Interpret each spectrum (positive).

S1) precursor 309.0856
59.049:84 69.070:87 81.070:155 93.070:109 95.085:188 97.065:58 99.080:63 107.086:88 109.065:87 111.081:73 119.086:67 121.101:89 125.096:74 131.086:63 135.081:63 159.117:59 245.106:247 263.081:999[C16H11N2O2+ loss of CH2O2] 273.185:90 281.092:985[C16H13N2O3+ loss of CO] 291.195:213 309.087:950[C17H13N2O4+ precursor]
Annotation?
Likely formula C17H12N2O4 ([M+H]+, ion C17H13N2O4+). (p = 0.85). It comes off at 4.5 min.
Candidates, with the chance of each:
- Flazin, O=C(O)c1cc2c([nH]c3ccccc32)c(-c2ccc(CO)o2)n1 as [M+H]+ (50%)
- O=C(O)C(Cc1ccc(O)cc1)n1c(=O)[nH]c2ccccc2c1=O as [M+H-H2O]+ (7%)
- none of these (43%)

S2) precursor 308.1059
211.054:36 229.065:156[C17H9O+ loss of C5H5N] 237.069:24 243.081:28 249.070:181 255.080:137[C19H11O+ loss of C3H3N] 266.094:75 267.080:999[C20H11O+ loss of C2H3N] 285.091:290 290.096:44[C22H12N+ loss of H2O]
Which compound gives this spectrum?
Level 4: C22H14NO+. It comes off at 4.6 min.

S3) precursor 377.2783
72.081:999[C4H10N+] 81.070:142[C6H9+] 93.070:155[C7H9+] 95.086:75[C7H11+] 107.049:75[C7H7O+] 107.086:186[C8H11+] 109.101:213[C8H13+] 121.101:262[C9H13+] 147.081:146[C10H11O+] 151.076:155[C9H11O2+] 201.090:230[C13H13O2+] 221.117:131[C13H17O3+] 225.164:168 229.075:149 239.128:142 243.175:342[C17H23O+] 247.085:167 253.159:236 271.169:377 303.111:240 342.243:843[C22H32NO2+ loss of H2O + NH3] 359.269:743[C22H35N2O2+ loss of H2O]
Identity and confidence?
Likely formula C22H36N2O3 ([M+H]+, ion C22H37N2O3+). (p = 0.91). It comes off at 4.6 min.

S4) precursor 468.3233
70.065:44[C4H8N+] 72.081:444[C4H10N+] 84.081:61[C5H10N+] 142.123:168[C8H16NO+] 225.196:168[C13H25N2O+] 232.207:22[C16H26N+] 258.185:48[C17H24NO+] 275.211:50[C17H27N2O+] 327.211:106[C17H31N2O2S+] 329.258:272[C21H33N2O+] 332.236:25[C16H34N3O2S+] 345.253:23[C21H33N2O2+] 363.245:122 380.270:24 381.256:350[C21H37N2O2S+ loss of C4H9NO] 398.277:101 399.299:57[C25H39N2O2+ loss of H7NOS] 416.326:216[C25H42N3O2+ loss of H4OS] 433.288:75[C25H41N2O2S+ loss of H2O + NH3] 450.314:280[C25H44N3O2S+ loss of H2O] 451.299:341[C25H43N2O3S+ loss of NH3] 468.325:999[C25H46N3O3S+ precursor]
Annotation?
Composition C25H46N3O3S+; not identified further. (p = 0.95). It comes off at 4.6 min.

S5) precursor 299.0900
57.034:69[C3H5O+] 169.086:30 211.075:21 225.112:28 234.039:39 239.070:999[C15H11O3+ loss of C2H4O2] 253.085:136[C16H13O3+ loss of CH2O2] 281.081:193[C17H13O4+ loss of H2O]
What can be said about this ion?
Composition C17H15O5+; not identified further. (p = 1.00). It comes off at 4.7 min.

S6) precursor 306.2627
56.050:5 58.065:28[C3H8N+] 69.070:9 74.060:23[C3H8NO+] 86.060:36[C4H8NO+] 88.076:18[C4H10NO+] 104.070:21[C4H10NO2+] 132.102:8 162.112:15[C7H16NO3+] 166.108:63[C6H16NO4+] 213.148:11 214.216:257[C13H28NO+ loss of C3H8O3] 226.216:8 258.242:103[C15H32NO2+ loss of CH4O2] 288.254:20[C16H34NO3+ loss of H2O] 306.263:999[C16H36NO4+ precursor]
Identity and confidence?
Ion formula probably C16H36NO4+. (p = 0.89). It comes off at 4.7 min.
Candidates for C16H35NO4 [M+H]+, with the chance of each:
- 3-[decyl(2,3-dihydroxypropyl)amino]propane-1,2-diol, CCCCCCCCCCN(CC(O)CO)CC(O)CO (9%)
- CCCCCCCCCC[N+]([O-])(CCO)CCOCCO (in silico) (6%)
- none of these (85%)

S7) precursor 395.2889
58.065:43[C3H8N+] 67.054:37 70.065:999[C4H8N+] 81.070:42[C6H9+] 87.092:575[C4H11N2+] 88.076:121[C4H10NO+] 109.101:39 123.117:43[C9H15+] 147.080:40 151.076:53[C9H11O2+] 163.076:44[C10H11O2+] 175.076:65[C11H11O2+] 203.107:32 227.179:45 245.190:123[C17H25O+] 247.206:39 255.174:54 273.185:79 330.242:308[C21H32NO2+ loss of CH7NO2] 359.269:342[C22H35N2O2+ loss of 2 H2O] 360.252:69 377.278:180[C22H37N2O3+ loss of H2O]
What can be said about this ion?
Likely formula C22H38N2O4 ([M+H]+, ion C22H39N2O4+). (p = 0.84). It comes off at 4.8 min.

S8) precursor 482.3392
70.065:54[C4H8N+] 72.081:480[C4H10N+] 84.081:51[C5H10N+] 156.138:158[C9H18NO+] 239.212:171[C14H27N2O+] 241.227:35[C14H29N2O+] 275.210:67 309.199:60[C17H29N2OS+] 310.182:40 327.210:146[C17H31N2O2S+] 329.258:288[C21H33N2O+] 346.286:36 363.247:90[C21H35N2OS+] 380.272:55[C21H38N3OS+] 381.257:444[C21H37N2O2S+] 398.283:212[C21H40N3O2S+ loss of C5H8O] 413.316:69[C26H41N2O2+ loss of H7NOS] 430.342:221[C26H44N3O2+ loss of H4OS] 447.304:77[C26H43N2O2S+ loss of H2O + NH3] 464.330:298[C26H46N3O2S+ loss of H2O] 465.314:343[C26H45N2O3S+ loss of NH3] 482.340:999[C26H48N3O3S+ precursor]
Annotation?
Level 4: C26H47N3O3S | [M+H]+. It comes off at 4.8 min.

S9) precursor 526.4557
86.096:171[C5H12N+] 126.128:59[C8H16N+] 213.196:58[C12H25N2O+] 270.254:166[C15H32N3O+] 286.248:88[C15H32N3O2+] 288.264:341[C15H34N3O2+] 331.083:25 495.415:61[C29H55N2O4+ loss of CH5N] 508.447:999[C30H58N3O3+ loss of H2O] 526.458:554[C30H60N3O4+ precursor]
Best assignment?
Likely formula C30H59N3O4 ([M+H]+, ion C30H60N3O4+). (p = 0.95). It comes off at 4.8 min.

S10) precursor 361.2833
67.054:154[C5H7+] 69.070:99[C5H9+] 70.065:96[C4H8N+] 72.081:999[C4H10N+] 81.070:137[C6H9+] 109.101:151[C8H13+] 123.117:99[C9H15+] 147.080:202[C10H11O+] 151.075:200[C9H11O2+] 163.075:186[C10H11O2+] 175.075:203[C11H11O2+] 194.117:103[C11H16NO2+] 203.107:116[C13H15O2+] 206.118:91[C12H16NO2+] 227.180:160[C17H23+] 245.190:305[C17H25O+] 255.173:186 273.185:284[C18H25O2+ loss of C4H12N2] 290.211:146[C18H28NO2+ loss of C4H9N] 297.123:94 344.258:966[C22H34NO2+ loss of NH3] 361.285:360[C22H37N2O2+ precursor]
What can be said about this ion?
Composition C22H37N2O2+; not identified further. (p = 0.99). It comes off at 4.9 min.

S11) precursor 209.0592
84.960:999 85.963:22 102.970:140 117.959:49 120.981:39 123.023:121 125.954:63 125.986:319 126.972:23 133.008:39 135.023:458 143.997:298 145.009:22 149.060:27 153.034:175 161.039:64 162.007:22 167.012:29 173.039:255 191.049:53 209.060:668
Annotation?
Unknown. It comes off at 5.0 min.

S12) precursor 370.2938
58.065:999[C3H8N+] 81.070:37 84.081:67[C5H10N+] 123.117:318[C9H15+] 140.143:264[C9H18N+] 203.029:22 231.160:26 232.928:36 234.039:78 327.080:22 370.295:655[C21H40NO4+ precursor]
Identity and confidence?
Composition C21H40NO4+; not identified further. Class: Fatty Acyls. (p = 1.00). It comes off at 5.1 min.

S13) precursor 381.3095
69.070:106[C5H9+] 72.081:612[C4H10N+] 83.085:57[C6H11+] 87.867:28 95.085:39 147.080:34 149.132:37 151.075:121[C9H11O2+] 163.076:187[C10H11O2+] 175.112:40 198.965:29 229.195:39 235.133:29 247.206:143[C17H27O+] 257.190:55 265.215:30 275.200:278 292.227:637[C18H30NO2+ loss of C4H11NO] 325.110:33 346.274:999[C22H36NO2+ loss of H2O + NH3] 363.256:50 363.300:988[C22H39N2O2+ loss of H2O]
Which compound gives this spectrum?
Likely formula C22H40N2O3 ([M+H]+, ion C22H41N2O3+). (p = 0.93). It comes off at 5.2 min.

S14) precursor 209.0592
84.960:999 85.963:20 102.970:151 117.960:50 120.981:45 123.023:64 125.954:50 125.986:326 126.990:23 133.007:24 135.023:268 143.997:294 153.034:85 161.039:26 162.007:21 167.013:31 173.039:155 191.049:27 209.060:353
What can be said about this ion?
No confident match or formula. It comes off at 5.4 min.

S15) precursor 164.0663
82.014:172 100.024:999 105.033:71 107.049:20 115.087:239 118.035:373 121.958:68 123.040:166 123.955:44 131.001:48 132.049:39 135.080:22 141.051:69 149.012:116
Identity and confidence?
Unknown. It comes off at 5.5 min.

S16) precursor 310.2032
57.070:78[C4H9+] 64.093:27 71.086:43[C5H11+] 83.085:32 113.071:62 115.087:56 142.017:271[C2H8NO4S+] 151.044:34 171.991:34 182.153:32 212.237:157[C14H30N+ loss of H2O4S] 230.248:999[C14H32NO+ loss of SO3] 246.029:56 310.204:979[C14H32NO4S+ precursor]
What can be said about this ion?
Likely formula C14H31NO4S ([M+H]+, ion C14H32NO4S+). (p = 0.92). It comes off at 5.8 min.

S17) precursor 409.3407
84.081:999[C5H10N+] 101.107:26[C5H13N2+] 112.076:26[C6H10NO+] 129.102:929[C6H13N2O+] 130.086:576[C6H12NO2+] 147.113:402[C6H15N2O2+] 373.321:30[C24H41N2O+ loss of 2 H2O] 409.341:210[C24H45N2O3+ precursor]
Best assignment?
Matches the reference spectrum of FA 18:2 amide of lysine: C24H44N2O3, ion [M+H]+. The chain is known only by its carbons and double bonds. It comes off at 6.0 min.

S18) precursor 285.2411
57.034:270[C3H5O+] 57.070:999[C4H9+] 67.054:254[C5H7+] 69.070:251[C5H9+] 71.086:635[C5H11+] 81.070:357[C6H9+] 83.086:135[C6H11+] 85.101:390[C6H13+] 95.085:555[C7H11+] 109.101:325[C8H13+] 111.117:95[C8H15+] 123.116:118[C9H15+] 149.012:138 203.032:138 217.050:137 221.043:358 221.996:125 229.216:81[C14H29O2+ loss of C3H4O] 244.226:73 245.080:122 261.895:74 285.243:606[C17H33O3+ precursor]
Which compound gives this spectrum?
Composition C17H33O3+; not identified further. (p = 1.00). It comes off at 6.1 min.

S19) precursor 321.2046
57.034:75[C3H5O+] 79.054:85[C6H7+] 81.070:91[C6H9+] 93.070:92[C7H9+] 95.086:119[C7H11+] 103.039:109[C4H7O3+] 107.085:210[C8H11+] 117.070:341[C9H9+] 121.101:119[C9H13+] 131.086:380[C10H11+] 133.101:78[C10H13+] 145.101:310[C11H13+] 159.117:153[C12H15+] 185.132:107[C14H17+] 187.148:999[C14H19+] 192.911:102 201.164:757[C15H21+] 205.159:101[C14H21O+] 210.922:72 215.928:78 229.159:196[C16H21O+ loss of C3H8O3] 321.204:72[C19H29O4+ precursor]
Best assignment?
Composition C19H29O4+; not identified further. (p = 1.00). It comes off at 6.3 min.

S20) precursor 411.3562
67.054:23 84.081:999[C5H10N+] 97.102:21 101.107:33 129.102:904[C6H13N2O+] 130.086:570[C6H12NO2+] 137.069:22 147.113:423[C6H15N2O2+] 196.034:21 217.051:26 238.252:137[C16H32N+] 239.255:89 256.264:40 411.359:234[C24H47N2O3+ precursor]
What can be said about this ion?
Likely formula C24H46N2O3 ([M+H]+, ion C24H47N2O3+). (p = 0.99). It comes off at 6.4 min.

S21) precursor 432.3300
70.065:445[C4H8N+] 71.086:26 81.070:24 88.039:30 95.085:25 116.071:304[C5H10NO2+] 162.113:221[C7H16NO3+] 172.097:61[C8H14NO3+] 208.118:999[C8H18NO5+] 299.257:136[C18H35O3+] 340.284:68[C20H38NO3+ loss of C3H8O3] 432.331:119[C23H46NO6+ precursor]
Best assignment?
Ion formula probably C23H46NO6+. (p = 0.57). It comes off at 6.6 min.

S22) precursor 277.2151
67.054:230[C5H7+] 69.070:133[C5H9+] 79.054:349[C6H7+] 81.070:234[C6H9+] 83.086:56[C6H11+] 91.054:54[C7H7+] 93.070:683[C7H9+] 95.085:317[C7H11+] 105.070:55[C8H9+] 107.085:643[C8H11+] 109.101:177[C8H13+] 119.086:148[C9H11+] 121.101:680[C9H13+] 133.101:189[C10H13+] 135.117:999[C10H15+] 137.060:782[C8H9O2+] 147.117:118[C11H15+] 149.133:305[C11H17+] 159.117:55[C12H15+] 213.940:88 235.169:227[C15H23O2+ loss of C3H6] 277.216:553[C18H29O2+ precursor]
What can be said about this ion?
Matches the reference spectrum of FA 18:3;O: C18H30O3, ion [M+H-H2O]+. It comes off at 6.7 min.

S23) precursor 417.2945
60.045:51[C2H6NO+] 95.085:33 106.050:367[C3H8NO3+] 116.035:52[C4H6NO3+] 120.150:35 145.061:999[C5H9N2O3+] 237.221:238[C16H29O+] 266.248:80[C17H32NO+] 284.256:44 321.001:43 349.265:36 381.275:62[C21H37N2O4+ loss of 2 H2O]
Identity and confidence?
Likely formula C21H40N2O6 ([M+H]+, ion C21H41N2O6+). (p = 0.94). It comes off at 6.8 min.
Candidates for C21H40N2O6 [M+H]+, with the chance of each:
- CCCCCCCCCCCCCC(O)CC(=O)NCC(=O)NC(CO)C(=O)O (in silico) (15%)
- CC(C)CCCCCCCCCCC(O)CC(=O)NCC(=O)NC(CO)C(=O)O (in silico) (6%)
- none of these (79%)

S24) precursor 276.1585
57.070:24[C4H9+] 79.054:23[C6H7+] 81.070:43[C6H9+] 91.054:24[C7H7+] 95.085:25[C7H11+] 97.065:20[C6H9O+] 105.070:37[C8H9+] 107.086:32[C8H11+] 109.101:42[C8H13+] 119.086:35[C9H11+] 133.101:49[C10H13+] 145.101:37[C11H13+] 145.151:24 147.118:34[C11H15+] 149.096:152[C10H13O+] 159.117:24[C12H15+] 161.030:23 235.169:136 276.159:999[C16H22NO3+ precursor]
What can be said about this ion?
Composition C16H22NO3+; not identified further. (p = 0.98). It comes off at 6.9 min.

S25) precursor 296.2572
57.070:896[C4H9+] 67.054:210[C5H7+] 81.070:192[C6H9+] 95.085:215[C7H11+] 109.101:326[C8H13+] 113.071:268 119.085:130[C9H11+] 123.117:111[C9H15+] 127.112:999[C8H15O+] 135.117:300[C10H15+] 153.127:137[C10H17O+] 169.122:377[C10H17O2+] 170.025:95 171.021:168 187.016:97 189.032:90 201.072:350 215.011:329 228.019:134 233.021:151 261.221:91[C18H29O+ loss of H2O + NH3] 279.232:288[C18H31O2+ loss of NH3]
Identity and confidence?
Composition C18H34NO2+; not identified further. (p = 0.99). It comes off at 6.9 min.

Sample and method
Organism: Elephas maximus
Instrument: Q Exactive
Study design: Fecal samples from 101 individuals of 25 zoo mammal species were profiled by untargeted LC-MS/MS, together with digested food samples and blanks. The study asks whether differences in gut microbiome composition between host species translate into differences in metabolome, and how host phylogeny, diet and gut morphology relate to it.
Extract: 50% methanol
Method: LC-MS/MS, Q Exactive, DDA
Material: feces
Dataset: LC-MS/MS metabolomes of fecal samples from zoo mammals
Tags: Feces
